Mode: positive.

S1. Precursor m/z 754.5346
(95.085, 47) [C7H11+] / (148.076, 34) / (184.074, 46) / (203.178, 42) [C15H23+] / (327.289, 368) [C20H39O3+] / (571.519, 107) [C35H72O3P+] / (594.183, 40) / (613.517, 1000) [C40H69O4+] / (695.511, 113)
Result: [M+H]+ of PE 37:4, C42H76NO8P (rule-based lipid annotation).

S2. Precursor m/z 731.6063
(184.073, 1000) [C5H15NO4P+]
Result: Composition C41H84N2O6P+; not identified further.

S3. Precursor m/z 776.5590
(67.055, 105) [C5H7+] / (81.070, 99) [C6H9+] / (121.101, 69) [C9H13+] / (184.073, 116) [C5H15NO4P+] / (387.288, 1000) [C25H39O3+] / (390.278, 224) [C27H36NO+] / (447.743, 79) / (591.534, 88) [C38H71O4+] / (765.581, 68)
Result: Composition C45H79NO7P+; not identified further. Likely class: Glycerophospholipids.

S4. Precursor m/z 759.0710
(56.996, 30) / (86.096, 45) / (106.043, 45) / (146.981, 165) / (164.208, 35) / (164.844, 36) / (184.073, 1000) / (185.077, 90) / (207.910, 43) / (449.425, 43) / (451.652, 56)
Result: Unknown.

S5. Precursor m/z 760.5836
(184.073, 1000) [C5H15NO4P+] / (760.582, 59) [precursor]
Result: C42H83NO8P+; most likely C42H82NO8P as [M+H]+. No structure assigned.

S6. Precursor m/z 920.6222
(88.046, 29) / (230.050, 32) / (252.997, 34) / (438.326, 44) / (570.593, 35) / (643.564, 1000) [C42H75O4+] / (899.372, 37)
Result: Level 3: PI 39:3 | C48H87O13P | [M+NH4]+.

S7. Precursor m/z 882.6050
(265.251, 21) / (605.548, 1000) [C39H73O4+]
Result: PI 36:1, C45H85O13P, [M+NH4]+; phosphatidylinositol by its class-specific fragments.

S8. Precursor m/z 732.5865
(184.073, 1000) [C5H15NO4P+] / (185.076, 33) / (732.588, 52) [precursor]
Result: C41H83NO7P+; most likely C41H82NO7P as [M+H]+. No structure assigned. Likely class: Glycerophospholipids.

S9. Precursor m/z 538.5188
(252.267, 83) [C17H34N+] / (264.267, 1000) [C18H34N+] / (282.278, 145) [C18H36NO+] / (490.498, 25) / (502.498, 43) [C34H64NO+ (loss of 2 H2O)] / (520.507, 182) [C34H66NO2+ (loss of H2O)]
Result: Lipid: Cer 18:1;O2/16:0 (C34H67NO3, [M+H]+).

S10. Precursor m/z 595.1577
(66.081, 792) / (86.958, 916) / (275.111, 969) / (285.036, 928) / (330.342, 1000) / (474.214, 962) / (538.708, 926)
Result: Unassigned.

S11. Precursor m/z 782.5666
(86.096, 73) [C5H12N+] / (146.981, 121) [C2H5NaO4P+] / (156.152, 27) / (184.073, 1000) / (185.077, 45) / (251.065, 22) / (317.675, 25) / (577.516, 42) / (599.498, 129) [C37H68NaO4+] / (723.485, 98) / (760.577, 68) / (761.581, 40) / (782.565, 161) [precursor]
Result: Composition C42H82NNaO8P+; not identified further.

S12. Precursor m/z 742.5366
(93.894, 68) / (120.014, 70) / (184.073, 266) [C5H15NO4P+] / (313.274, 332) [C19H37O3+] / (349.955, 72) / (430.194, 80) / (601.517, 1000) [C39H69O4+] / (701.710, 81)
Result: Composition C41H77NO8P+; not identified further.

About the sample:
Source: Homo sapiens
Instrument: Thermo Q Exactive Orbitrap
Sample metadata: extract: butanol-methanol 1:1; strain: CWR22res; material: prostate cancer cells; genotype: empty vector control; condition: CWR22res_EV; chromatography: Reversed phase; Acquity CSH C18 (100 x 2.1mm, 1.7um)
Project: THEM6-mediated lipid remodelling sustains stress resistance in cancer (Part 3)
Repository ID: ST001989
